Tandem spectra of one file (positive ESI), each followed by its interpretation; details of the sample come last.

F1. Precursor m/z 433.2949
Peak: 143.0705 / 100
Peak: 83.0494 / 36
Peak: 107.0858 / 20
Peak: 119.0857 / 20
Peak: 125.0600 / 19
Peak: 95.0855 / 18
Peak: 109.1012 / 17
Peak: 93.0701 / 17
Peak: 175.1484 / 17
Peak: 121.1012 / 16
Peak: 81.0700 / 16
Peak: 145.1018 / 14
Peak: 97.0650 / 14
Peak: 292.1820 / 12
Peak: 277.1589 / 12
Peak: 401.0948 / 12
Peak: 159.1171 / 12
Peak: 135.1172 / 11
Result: Composition C26H41O5+; not identified further. Confidence 1.00. Observed at 641 s.
Peaks:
- 81.0700 = C6H9+
- 83.0494 = C5H7O+
- 93.0701 = C7H9+
- 95.0855 = C7H11+
- 97.0650 = C6H9O+
- 107.0858 = C8H11+
- 109.1012 = C8H13+
- 119.0857 = C9H11+
- 121.1012 = C9H13+
- 125.0600 = C7H9O2+
- 135.1172 = C10H15+
- 143.0705 = C7H11O3+
- 145.1018 = C11H13+
- 159.1171 = C12H15+
- 175.1484 = C13H19+

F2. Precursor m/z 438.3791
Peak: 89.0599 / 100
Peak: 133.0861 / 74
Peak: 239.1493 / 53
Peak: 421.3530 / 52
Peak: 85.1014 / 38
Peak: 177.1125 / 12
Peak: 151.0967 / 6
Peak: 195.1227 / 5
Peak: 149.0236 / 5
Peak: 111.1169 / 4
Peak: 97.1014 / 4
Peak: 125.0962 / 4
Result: Ion C23H52NO6+, likely [M+NH4]+ of C23H48O6; structure open. Confidence 0.98. Observed at 642 s.
Peaks:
- 85.1014 = C6H13+
- 97.1014 = C7H13+
- 111.1169 = C8H15+
- 125.0962 = C8H13O+
- 151.0967 = C6H15O4+
- 195.1227 = C8H19O5+
- 239.1493 = C10H23O6+
- 421.3530 = C23H49O6+ (NH3 lost)
Ranked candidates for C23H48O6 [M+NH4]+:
- 2-[2-[2-[2-(2-tridecoxyethoxy)ethoxy]ethoxy]ethoxy]ethanol, CCCCCCCCCCCCCOCCOCCOCCOCCOCCO 30%
- something else 70%

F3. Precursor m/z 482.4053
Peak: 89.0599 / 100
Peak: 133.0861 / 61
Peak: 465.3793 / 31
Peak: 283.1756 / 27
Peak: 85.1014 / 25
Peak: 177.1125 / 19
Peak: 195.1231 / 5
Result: Ion C25H56NO7+, likely [M+NH4]+ of C25H52O7; structure open. Likely class: Organooxygen compounds. Confidence 0.99. Observed at 642 s.
Peaks:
- 85.1014 = C6H13+
- 195.1231 = C8H19O5+
- 283.1756 = C12H27O7+
- 465.3793 = C25H53O7+ (NH3 lost)
Ranked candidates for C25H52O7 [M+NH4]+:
- CCCCCCCCCCCCCOCCOCCOCCOCCOCCOCCO 30%
- CC(C)CCCCCCCCCCOCCOCCOCCOCCOCCOCCO 9%
- something else 61%

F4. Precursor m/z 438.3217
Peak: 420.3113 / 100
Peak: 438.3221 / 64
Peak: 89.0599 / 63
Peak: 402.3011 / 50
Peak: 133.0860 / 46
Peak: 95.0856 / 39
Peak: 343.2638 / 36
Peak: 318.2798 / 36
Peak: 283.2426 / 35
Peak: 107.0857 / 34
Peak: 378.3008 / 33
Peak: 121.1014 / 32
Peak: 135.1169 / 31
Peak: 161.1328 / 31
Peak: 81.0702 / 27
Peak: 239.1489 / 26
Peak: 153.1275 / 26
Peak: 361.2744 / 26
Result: Composition C25H44NO5+; not identified further. Confidence 0.97. Observed at 640 s.
Peaks:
- 81.0702 = C6H9+
- 95.0856 = C7H11+
- 107.0857 = C8H11+
- 121.1014 = C9H13+
- 135.1169 = C10H15+
- 153.1275 = C10H17O+
- 161.1328 = C12H17+
- 318.2798 = C21H36NO+
- 343.2638 = C23H35O2+ (C2H9NO3 lost)
- 361.2744 = C23H37O3+ (C2H7NO2 lost)
- 378.3008 = C23H40NO3+ (C2H4O2 lost)
- 402.3011 = C25H40NO3+ (2 H2O lost)
- 420.3113 = C25H42NO4+ (H2O lost)
- 438.3221 = C25H44NO5+ (precursor)

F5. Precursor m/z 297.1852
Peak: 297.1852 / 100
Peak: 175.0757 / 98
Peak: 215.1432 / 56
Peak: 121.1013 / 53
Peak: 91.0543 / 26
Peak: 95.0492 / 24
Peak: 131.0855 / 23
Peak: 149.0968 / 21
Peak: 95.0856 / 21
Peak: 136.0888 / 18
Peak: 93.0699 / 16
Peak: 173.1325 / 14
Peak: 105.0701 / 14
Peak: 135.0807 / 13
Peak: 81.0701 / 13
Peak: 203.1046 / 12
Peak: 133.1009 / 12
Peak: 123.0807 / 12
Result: Composition C20H25O2+; not identified further. Confidence 1.00. Observed at 640 s.
Peaks:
- 81.0701 = C6H9+
- 91.0543 = C7H7+
- 93.0699 = C7H9+
- 95.0492 = C6H7O+
- 95.0856 = C7H11+
- 105.0701 = C8H9+
- 121.1013 = C9H13+
- 123.0807 = C8H11O+
- 131.0855 = C10H11+
- 133.1009 = C10H13+
- 135.0807 = C9H11O+
- 136.0888 = C9H12O+•
- 149.0968 = C10H13O+
- 173.1325 = C13H17+
- 175.0757 = C11H11O2+
- 215.1432 = C15H19O+ (C5H6O lost)
- 297.1852 = C20H25O2+ (precursor)

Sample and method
Source given for the study: Ocean Environmental Samples
MS platform: Q Exactive
Method: Q Exactive
Title: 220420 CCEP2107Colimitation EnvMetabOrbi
Keywords: Ocean
Repository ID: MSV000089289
